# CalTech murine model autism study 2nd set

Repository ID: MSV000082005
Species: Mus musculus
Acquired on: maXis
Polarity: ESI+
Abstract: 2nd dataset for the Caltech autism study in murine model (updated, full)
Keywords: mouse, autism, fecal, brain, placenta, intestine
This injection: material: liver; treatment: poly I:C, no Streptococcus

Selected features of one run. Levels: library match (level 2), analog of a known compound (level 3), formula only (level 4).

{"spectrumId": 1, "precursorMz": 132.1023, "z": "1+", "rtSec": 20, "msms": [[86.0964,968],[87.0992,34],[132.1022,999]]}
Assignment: C6H14NO2+; most likely C6H13NO2 as [M+H]+. No structure assigned. Class: Carboxylic acids and derivatives.
Fragment ions: 86.0964 C5H12N+; 132.1022 C6H14NO2+ precursor
Possible structures for C6H13NO2 [M+H]+ (probability): 2-(propylamino)propanoic acid, CCCNC(C)C(=O)O 0.10; Leucine, CC(C)CC(N)C(=O)O 0.09; other 0.81

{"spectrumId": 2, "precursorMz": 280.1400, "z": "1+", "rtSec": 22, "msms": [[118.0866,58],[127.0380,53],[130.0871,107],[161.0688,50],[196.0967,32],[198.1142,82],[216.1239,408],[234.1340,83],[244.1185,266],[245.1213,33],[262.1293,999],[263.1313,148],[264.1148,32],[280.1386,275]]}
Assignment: Level 3: related to the [M+H]+ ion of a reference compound, CC(C)CC(NC(C=O)C(O)C(O)C(O)CO)C(=O)O, with -CH2 (-14.0157 Da). That gives C11H21NO7 ([M+H]+). The link is tentative.
Fragment ions: 118.0866 C5H12NO2+; 127.0380 C6H7O3+; 196.0967 C10H14NO3+; 198.1142 C10H16NO3+; 216.1239 C10H18NO4+; 234.1340 C10H20NO5+; 244.1185 C11H18NO5+; 262.1293 C11H20NO6+; 280.1386 C11H22NO7+ precursor

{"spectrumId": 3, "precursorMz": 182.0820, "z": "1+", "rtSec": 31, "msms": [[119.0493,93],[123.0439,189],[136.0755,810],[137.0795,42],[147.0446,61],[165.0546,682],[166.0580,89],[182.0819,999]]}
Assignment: [M+H]+ of Tyrosine (C9H11NO3); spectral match. NC(Cc1ccc(O)cc1)C(=O)O. Class: Organic acids and derivatives / Carboxylic acids and derivatives.
Fragment ions: 119.0493 C8H7O+; 123.0439 C7H7O2+; 136.0755 C8H10NO+; 147.0446 C9H7O2+; 165.0546 C9H9O3+; 182.0819 C9H12NO3+ precursor

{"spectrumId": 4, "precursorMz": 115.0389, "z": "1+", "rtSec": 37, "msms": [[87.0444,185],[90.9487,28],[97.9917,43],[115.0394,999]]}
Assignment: C5H7O3+; most likely C5H6O3 as [M+H]+. No structure assigned.
Fragment ions: 87.0444 C4H7O2+; 115.0394 C5H7O3+ precursor
Possible structures for C5H6O3 [M+H]+ (probability): CC1=C(O)C(=O)CO1 0.28; other 0.72

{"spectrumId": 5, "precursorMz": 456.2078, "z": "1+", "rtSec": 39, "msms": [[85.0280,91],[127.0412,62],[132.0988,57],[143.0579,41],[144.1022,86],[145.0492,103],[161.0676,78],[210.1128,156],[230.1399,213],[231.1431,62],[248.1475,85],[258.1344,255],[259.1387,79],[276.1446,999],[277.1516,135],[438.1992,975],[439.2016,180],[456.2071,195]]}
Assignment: C18H34NO12+; most likely C18H33NO12 as [M+H]+. No structure assigned.
Fragment ions: 85.0280 C4H5O2+; 144.1022 C7H14NO2+; 145.0492 C6H9O4+; 210.1128 C11H16NO3+; 230.1399 C11H20NO4+; 258.1344 C12H20NO5+; 276.1446 C12H22NO6+; 438.1992 C18H32NO11+; 456.2071 C18H34NO12+ precursor
Possible structures for C18H33NO12 [M+H]+ (probability): CC(C)CC(NCC1(O)OCC(O)C(OC2OC(CO)C(O)C(O)C2O)C1O)C(=O)O 0.30; CC(C)CC(NCC1(O)OC(CO)C(OC2OC(CO)C(O)C(O)C2O)C1O)C(=O)O 0.20; other 0.50

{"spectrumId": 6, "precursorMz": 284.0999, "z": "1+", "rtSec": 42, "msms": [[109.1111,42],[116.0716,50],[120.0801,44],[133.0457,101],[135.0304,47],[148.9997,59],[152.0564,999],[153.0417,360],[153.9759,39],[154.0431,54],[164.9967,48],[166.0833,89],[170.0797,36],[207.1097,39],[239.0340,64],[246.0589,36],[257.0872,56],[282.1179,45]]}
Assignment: C10H14N5O5+; most likely C10H13N5O5 as [M+H]+. No structure assigned. Class: Purine nucleosides.
Fragment ions: 116.0716 C5H10NO2+; 120.0801 C8H10N+; 135.0304 C5H3N4O+; 152.0564 C5H6N5O+; 153.0417 C5H5N4O2+; 257.0872 C9H13N4O5+
Possible structures for C10H13N5O5 [M+H]+ (probability): Guanosine, Nc1nc2c(ncn2C2OC(CO)C(O)C2O)c(=O)[nH]1 0.18; Crotonoside, Nc1nc(O)nc2c1ncn2C1OC(CO)C(O)C1O 0.05; 7-beta-Ribofuranosylguanine, Nc1nc2ncn(C3OC(CO)C(O)C3O)c2c(=O)[nH]1 0.03; other 0.74

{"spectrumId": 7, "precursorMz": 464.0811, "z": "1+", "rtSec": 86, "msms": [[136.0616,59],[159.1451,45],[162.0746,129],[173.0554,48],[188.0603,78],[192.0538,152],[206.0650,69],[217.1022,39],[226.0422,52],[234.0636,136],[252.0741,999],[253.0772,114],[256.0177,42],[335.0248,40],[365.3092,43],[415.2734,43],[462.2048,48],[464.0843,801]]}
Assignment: [M+H]+ of C14H18N5O11P. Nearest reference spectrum 2-[[9-[(2S,3S,4R,5R)-3,4-dihydroxy-5-(phosphonooxymethyl)oxolan-2-yl]purin-6-yl]amino]butanedioic acid, C(=O)(O)C(CC(=O)O)Nc1ncnc2c1ncn2C1OC(COP(=O)(O)O)C(O)C1O; the fit is partial, so an isomer is as likely. Class: Nucleosides, nucleotides, and analogues / Purine nucleotides.
Fragment ions: 192.0538 C5H11N3O3P+; 464.0843 C14H19N5O11P+ precursor

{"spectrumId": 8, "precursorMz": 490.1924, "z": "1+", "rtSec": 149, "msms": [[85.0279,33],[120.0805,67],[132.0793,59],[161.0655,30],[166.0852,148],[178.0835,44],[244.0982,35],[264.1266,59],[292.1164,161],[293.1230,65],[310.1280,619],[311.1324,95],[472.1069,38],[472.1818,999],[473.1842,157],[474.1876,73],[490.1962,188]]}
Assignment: C21H32NO12+; most likely C21H31NO12 as [M+H]+. No structure assigned.
Fragment ions: 120.0805 C8H10N+; 293.1230 C12H21O8+; 310.1280 C15H20NO6+; 472.1818 C21H30NO11+; 490.1962 C21H32NO12+ precursor
Possible structures for C21H31NO12 [M+H]+ (probability): O=C(O)C(Cc1ccccc1)NCC1(O)OCC(O)C(OC2OC(CO)C(O)C(O)C2O)C1O 0.30; O=C(O)C(Cc1ccccc1)NCC1(O)OC(CO)C(OC2OC(CO)C(O)C(O)C2O)C1O (in silico) 0.05; other 0.65

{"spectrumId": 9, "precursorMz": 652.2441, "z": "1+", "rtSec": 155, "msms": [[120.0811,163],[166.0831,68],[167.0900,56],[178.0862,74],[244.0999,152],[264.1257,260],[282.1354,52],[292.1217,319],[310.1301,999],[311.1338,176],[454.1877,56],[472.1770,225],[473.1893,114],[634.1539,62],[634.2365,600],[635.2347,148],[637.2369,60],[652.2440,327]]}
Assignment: C27H42NO17+; most likely C27H41NO17 as [M+H]+. No structure assigned.
Fragment ions: 120.0811 C8H10N+; 178.0862 C10H12NO2+; 282.1354 C14H20NO5+; 310.1301 C15H20NO6+; 454.1877 C25H28NO7+; 473.1893 C18H33O14+; 634.2365 C27H40NO16+; 652.2440 C27H42NO17+ precursor

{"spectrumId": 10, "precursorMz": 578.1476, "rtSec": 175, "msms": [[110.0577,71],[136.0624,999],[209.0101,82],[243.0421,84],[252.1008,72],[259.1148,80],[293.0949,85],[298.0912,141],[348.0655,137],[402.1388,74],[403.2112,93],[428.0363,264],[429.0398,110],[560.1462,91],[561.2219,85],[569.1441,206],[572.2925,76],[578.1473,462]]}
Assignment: Unassigned.

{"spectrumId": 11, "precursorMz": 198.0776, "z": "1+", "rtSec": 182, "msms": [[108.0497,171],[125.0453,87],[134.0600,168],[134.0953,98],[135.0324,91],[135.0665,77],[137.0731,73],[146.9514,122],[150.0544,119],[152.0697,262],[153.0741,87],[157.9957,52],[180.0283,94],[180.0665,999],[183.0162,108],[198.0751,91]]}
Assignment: Composition C9H12NO4+; not identified further.
Fragment ions: 134.0600 C8H8NO+; 150.0544 C8H8NO2+; 152.0697 C8H10NO2+; 180.0665 C9H10NO3+; 198.0751 C9H12NO4+ precursor

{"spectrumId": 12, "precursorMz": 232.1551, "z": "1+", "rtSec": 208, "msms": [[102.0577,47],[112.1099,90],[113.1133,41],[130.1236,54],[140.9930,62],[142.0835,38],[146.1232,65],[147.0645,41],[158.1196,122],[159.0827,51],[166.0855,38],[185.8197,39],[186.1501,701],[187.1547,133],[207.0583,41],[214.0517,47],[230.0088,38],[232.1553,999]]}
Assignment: Composition C11H22NO4+; not identified further. Class: Carboxylic acids and derivatives.
Fragment ions: 130.1236 C7H16NO+; 147.0645 C6H11O4+; 166.0855 C9H12NO2+; 186.1501 C10H20NO2+; 232.1553 C11H22NO4+ precursor

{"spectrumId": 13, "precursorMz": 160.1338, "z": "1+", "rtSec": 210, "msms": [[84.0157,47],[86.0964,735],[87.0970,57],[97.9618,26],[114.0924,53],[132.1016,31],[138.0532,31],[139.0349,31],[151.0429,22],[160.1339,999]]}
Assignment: Composition C8H18NO2+; not identified further.
Fragment ions: 86.0964 C5H12N+; 114.0924 C6H12NO+; 132.1016 C6H14NO2+; 160.1339 C8H18NO2+ precursor

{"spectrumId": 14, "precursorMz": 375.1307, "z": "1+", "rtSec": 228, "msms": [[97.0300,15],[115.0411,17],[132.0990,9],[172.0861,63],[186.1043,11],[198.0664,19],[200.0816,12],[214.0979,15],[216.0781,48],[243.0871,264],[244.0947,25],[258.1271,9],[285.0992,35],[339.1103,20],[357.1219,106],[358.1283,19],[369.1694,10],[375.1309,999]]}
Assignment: C17H19N4O6+; most likely C17H18N4O6 as [M+H]+. No structure assigned. Class: Pteridines and derivatives.
Fragment ions: 172.0861 C10H10N3+; 198.0664 C11H8N3O+; 200.0816 C11H10N3O+; 214.0979 C12H12N3O+; 216.0781 C11H10N3O2+; 285.0992 C14H13N4O3+; 339.1103 C17H15N4O4+; 357.1219 C17H17N4O5+; 375.1309 C17H19N4O6+ precursor
Possible structures for C17H18N4O6 [M+H]+ (probability): Cc1cc2nc3c(=O)[nH]c(=O)nc-3n(CC(O)C(O)C(=O)CO)c2cc1C 0.27; Cc1cc2nc3c(=O)[nH]c(=O)nc-3n(CC3OC(O)C(O)C3O)c2cc1C 0.06; other 0.67

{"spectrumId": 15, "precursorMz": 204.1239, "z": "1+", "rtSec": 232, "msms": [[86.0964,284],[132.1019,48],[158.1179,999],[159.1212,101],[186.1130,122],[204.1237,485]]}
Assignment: Composition C9H18NO4+; not identified further. Class: Carboxylic acids and derivatives.
Fragment ions: 86.0964 C5H12N+; 132.1019 C6H14NO2+; 158.1179 C8H16NO2+; 186.1130 C9H16NO3+; 204.1237 C9H18NO4+ precursor

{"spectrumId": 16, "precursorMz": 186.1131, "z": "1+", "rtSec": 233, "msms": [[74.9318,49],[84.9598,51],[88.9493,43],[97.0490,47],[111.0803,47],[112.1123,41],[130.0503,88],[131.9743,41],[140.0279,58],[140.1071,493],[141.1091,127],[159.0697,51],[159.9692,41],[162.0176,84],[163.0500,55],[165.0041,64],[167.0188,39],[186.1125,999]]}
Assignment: C9H16NO3+; most likely C9H15NO3 as [M+H]+. No structure assigned.
Fragment ions: 111.0803 C7H11O+; 112.1123 C7H14N+; 130.0503 C5H8NO3+; 140.1071 C8H14NO+; 186.1125 C9H16NO3+ precursor

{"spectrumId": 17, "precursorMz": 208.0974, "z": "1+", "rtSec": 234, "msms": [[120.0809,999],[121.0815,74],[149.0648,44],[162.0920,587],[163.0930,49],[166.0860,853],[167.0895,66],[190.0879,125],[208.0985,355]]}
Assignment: [M+H]+, C11H13NO3, CC(=O)NC(Cc1ccccc1)C(=O)O, N-acetylphenylalanine [level 2]. (Organic acids and derivatives > Carboxylic acids and derivatives).
Fragment ions: 120.0809 C8H10N+ phenylalanine immonium; 162.0920 C10H12NO+; 166.0860 C9H12NO2+; 190.0879 C11H12NO2+; 208.0985 C11H14NO3+ precursor

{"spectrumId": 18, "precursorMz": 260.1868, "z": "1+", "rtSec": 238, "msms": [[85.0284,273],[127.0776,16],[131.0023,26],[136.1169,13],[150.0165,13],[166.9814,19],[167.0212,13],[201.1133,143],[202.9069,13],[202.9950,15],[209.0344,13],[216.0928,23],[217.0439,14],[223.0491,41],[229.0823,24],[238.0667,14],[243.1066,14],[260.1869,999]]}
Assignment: Composition C13H26NO4+; not identified further. Class: Fatty Acyls.
Fragment ions: 85.0284 C4H5O2+; 201.1133 C10H17O4+; 260.1869 C13H26NO4+ precursor

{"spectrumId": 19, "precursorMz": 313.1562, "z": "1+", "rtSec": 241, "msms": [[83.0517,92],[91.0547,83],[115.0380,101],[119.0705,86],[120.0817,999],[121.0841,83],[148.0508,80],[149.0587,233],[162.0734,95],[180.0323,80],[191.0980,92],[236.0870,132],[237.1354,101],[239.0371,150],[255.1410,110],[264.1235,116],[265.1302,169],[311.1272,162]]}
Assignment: C18H21N2O3+; most likely C18H20N2O3 as [M+H]+. No structure assigned.
Fragment ions: 91.0547 C7H7+; 115.0380 C5H7O3+; 119.0705 C5H11O3+; 120.0817 C8H10N+; 149.0587 C9H9O2+
Possible structures for C18H20N2O3 [M+H]+ (probability): Phe-Phe, NC(Cc1ccccc1)C(=O)NC(Cc1ccccc1)C(=O)O 0.35; Cc1ccc(NC(=O)NC(Cc2ccccc2)C(=O)O)cc1C 0.08; other 0.57

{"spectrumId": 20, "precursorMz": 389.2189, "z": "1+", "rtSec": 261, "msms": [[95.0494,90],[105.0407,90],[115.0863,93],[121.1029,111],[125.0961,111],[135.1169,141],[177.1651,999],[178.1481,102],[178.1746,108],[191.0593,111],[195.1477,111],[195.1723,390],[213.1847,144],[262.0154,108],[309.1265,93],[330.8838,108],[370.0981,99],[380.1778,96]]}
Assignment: Composition C19H33O8+; not identified further.
Fragment ions: 95.0494 C6H7O+; 125.0961 C8H13O+; 135.1169 C10H15+; 177.1651 C13H21+; 213.1847 C13H25O2+

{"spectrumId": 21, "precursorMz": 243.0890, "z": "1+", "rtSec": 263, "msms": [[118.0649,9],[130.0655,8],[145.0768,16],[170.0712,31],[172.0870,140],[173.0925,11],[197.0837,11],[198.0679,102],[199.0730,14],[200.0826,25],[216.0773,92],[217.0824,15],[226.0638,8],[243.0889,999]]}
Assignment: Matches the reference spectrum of lumichrome. Formula C12H10N4O2, ion [M+H]+, structure Cc1cc2nc3[nH]c(=O)[nH]c(=O)c3nc2cc1C. A positional isomer or stereoisomer could give the same spectrum. Compound class: Organoheterocyclic compounds / Pteridines and derivatives.
Fragment ions: 118.0649 C8H8N+; 130.0655 C9H8N+; 145.0768 C9H9N2+; 170.0712 C10H8N3+; 172.0870 C10H10N3+; 197.0837 C11H9N4+; 198.0679 C11H8N3O+; 200.0826 C11H10N3O+; 216.0773 C11H10N3O2+; 243.0889 C12H11N4O2+ precursor

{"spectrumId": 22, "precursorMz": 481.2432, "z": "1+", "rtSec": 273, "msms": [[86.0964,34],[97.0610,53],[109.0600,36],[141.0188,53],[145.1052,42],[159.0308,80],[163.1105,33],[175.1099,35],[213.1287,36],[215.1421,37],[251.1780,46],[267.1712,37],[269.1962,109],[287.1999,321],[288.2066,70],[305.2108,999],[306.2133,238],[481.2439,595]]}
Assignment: C25H37O9+; most likely C25H36O9 as [M+H]+. No structure assigned. Class: Steroids and steroid derivatives.
Fragment ions: 141.0188 C6H5O4+; 251.1780 C19H23+; 287.1999 C19H27O2+; 305.2108 C19H29O3+; 481.2439 C25H37O9+ precursor

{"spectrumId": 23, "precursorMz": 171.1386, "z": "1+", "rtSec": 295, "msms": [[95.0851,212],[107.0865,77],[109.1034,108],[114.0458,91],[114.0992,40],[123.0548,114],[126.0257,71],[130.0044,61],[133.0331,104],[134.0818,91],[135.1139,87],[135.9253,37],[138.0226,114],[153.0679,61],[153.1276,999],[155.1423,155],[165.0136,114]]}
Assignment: C10H19O2+; most likely C10H18O2 as [M+H]+. No structure assigned.
Fragment ions: 95.0851 C7H11+; 107.0865 C8H11+; 153.1276 C10H17O+
Possible structures for C10H18O2 [M+H]+ (probability): delta-Decalactone, CCCCCC1CCCC(=O)O1 0.12; 7-butan-2-yloxepan-2-one, CCC(C)C1CCCCC(=O)O1 0.05; 2-exo-hydroxy-1,8-cineole, CC1(C)OC2(C)CCC1CC2O 0.04; other 0.79

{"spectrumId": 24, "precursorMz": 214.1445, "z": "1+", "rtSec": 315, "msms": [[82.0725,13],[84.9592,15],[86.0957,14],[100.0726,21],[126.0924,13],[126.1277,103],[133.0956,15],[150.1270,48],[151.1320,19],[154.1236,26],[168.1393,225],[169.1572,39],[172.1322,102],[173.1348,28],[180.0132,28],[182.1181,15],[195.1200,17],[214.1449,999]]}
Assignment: C11H20NO3+; most likely C11H19NO3 as [M+H]+. No structure assigned. Class: Carboxylic acids and derivatives.
Fragment ions: 86.0957 C5H12N+; 126.0924 C7H12NO+; 126.1277 C8H16N+; 150.1270 C10H16N+; 154.1236 C9H16NO+; 168.1393 C10H18NO+; 172.1322 C9H18NO2+; 182.1181 C10H16NO2+; 214.1449 C11H20NO3+ precursor
Possible structures for C11H19NO3 [M+H]+ (probability): 4-methyl-2-[[(Z)-4-oxopent-2-en-2-yl]amino]pentanoic acid, CC(=O)C=C(C)NC(CC(C)C)C(=O)O 0.15; CCC(C)C(NC(C)=CC(C)=O)C(=O)O (in silico) 0.03; other 0.82

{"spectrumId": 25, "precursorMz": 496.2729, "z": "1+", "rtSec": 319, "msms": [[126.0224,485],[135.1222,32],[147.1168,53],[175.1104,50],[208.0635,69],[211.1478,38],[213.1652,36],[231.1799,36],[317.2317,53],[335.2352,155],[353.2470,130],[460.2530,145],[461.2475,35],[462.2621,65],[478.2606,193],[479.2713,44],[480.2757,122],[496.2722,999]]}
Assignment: Composition C26H42NO6S+; not identified further. Class: Steroids and steroid derivatives.
Fragment ions: 126.0224 C2H8NO3S+; 147.1168 C11H15+; 208.0635 C7H14NO4S+; 211.1478 C16H19+; 213.1652 C16H21+; 231.1799 C13H27OS+; 335.2352 C24H31O+; 353.2470 C24H33O2+; 460.2530 C26H38NO4S+; 478.2606 C26H40NO5S+; 496.2722 C26H42NO6S+ precursor

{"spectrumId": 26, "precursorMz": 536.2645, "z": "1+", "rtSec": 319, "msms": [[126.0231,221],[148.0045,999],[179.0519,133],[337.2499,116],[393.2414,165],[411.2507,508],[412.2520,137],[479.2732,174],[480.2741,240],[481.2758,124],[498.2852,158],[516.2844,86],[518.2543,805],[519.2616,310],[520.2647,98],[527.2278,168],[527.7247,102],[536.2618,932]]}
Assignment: C26H43NNaO7S+; most likely C26H43NO7S as [M+Na]+. No structure assigned. Class: Steroids and steroid derivatives.
Fragment ions: 126.0231 C2H8NO3S+; 148.0045 C2H7NNaO3S+; 179.0519 C10H11OS+; 337.2499 C22H34NaO+; 411.2507 C24H36NaO4+; 479.2732 C26H41NO5S+•; 480.2741 C24H43NNaO5S+; 518.2543 C26H41NNaO6S+; 519.2616 C26H42NNaO6S+•; 536.2618 C26H43NNaO7S+ precursor
Possible structures for C26H43NO7S [M+Na]+ (probability): 7-oxo-taurodeoxycholate, CC(CCC(=O)NCCS(=O)(=O)O)C1CCC2C3C(=O)CC4CC(O)CCC4(C)C3CC(O)C12C 0.15; CC(CCC(=O)NCCS(=O)(=O)O)C1CCC2C3C(=O)C(O)C4CC(O)CCC4(C)C3CCC12C (in silico) 0.03; other 0.82

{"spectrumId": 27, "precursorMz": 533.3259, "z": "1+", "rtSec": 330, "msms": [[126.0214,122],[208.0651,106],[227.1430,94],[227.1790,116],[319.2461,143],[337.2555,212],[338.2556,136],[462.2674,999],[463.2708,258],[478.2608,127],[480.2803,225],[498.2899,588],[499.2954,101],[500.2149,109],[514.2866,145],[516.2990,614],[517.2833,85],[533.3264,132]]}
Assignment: Tentative: Taurocholic acid (C26H45NO7S, [M+NH4]+), CC(CCC(=O)NCCS(=O)(=O)O)C1CCC2C3C(O)CC4CC(O)CCC4(C)C3CC(O)C12C, or a close isomer. Belongs to Steroids and steroid derivatives.
Fragment ions: 208.0651 C7H14NO4S+; 227.1430 C16H19O+; 227.1790 C17H23+; 338.2556 C16H36NO6+; 462.2674 C26H40NO4S+; 480.2803 C26H42NO5S+; 498.2899 C26H44NO6S+; 516.2990 C26H46NO7S+; 533.3264 C26H49N2O7S+ precursor

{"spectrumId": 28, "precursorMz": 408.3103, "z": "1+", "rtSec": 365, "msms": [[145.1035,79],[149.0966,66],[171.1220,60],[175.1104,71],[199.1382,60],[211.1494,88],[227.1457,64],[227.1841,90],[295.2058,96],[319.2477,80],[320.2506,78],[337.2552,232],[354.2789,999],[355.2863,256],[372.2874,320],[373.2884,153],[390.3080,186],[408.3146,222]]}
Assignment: C24H42NO4+; most likely C24H41NO4 as [M+H]+. No structure assigned. Class: Steroids and steroid derivatives.
Fragment ions: 149.0966 C10H13O+; 211.1494 C16H19+; 295.2058 C21H27O+; 337.2552 C24H33O+; 354.2789 C24H36NO+; 355.2863 C21H39O4+; 372.2874 C24H38NO2+; 408.3146 C24H42NO4+ precursor
Possible structures for C24H41NO4 [M+H]+ (probability): CC(CCC(N)=O)C1CCC2C3C(O)CC4CC(O)CCC4(C)C3CC(O)C12C 0.49; CC(CCC(=O)O)C1CCC2C3C(O)CC4CC(N)CCC4(C)C3CC(O)C12C 0.06; CC(CCC(N)=O)C1CCC2C3C(O)C(O)C4CC(O)CCC4(C)C3CCC12C (in silico) 0.03; other 0.42

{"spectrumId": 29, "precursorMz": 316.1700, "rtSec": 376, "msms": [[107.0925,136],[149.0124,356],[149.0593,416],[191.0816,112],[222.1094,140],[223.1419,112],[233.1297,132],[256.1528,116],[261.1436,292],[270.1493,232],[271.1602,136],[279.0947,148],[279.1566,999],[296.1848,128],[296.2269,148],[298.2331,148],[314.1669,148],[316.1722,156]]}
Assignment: Not annotated.
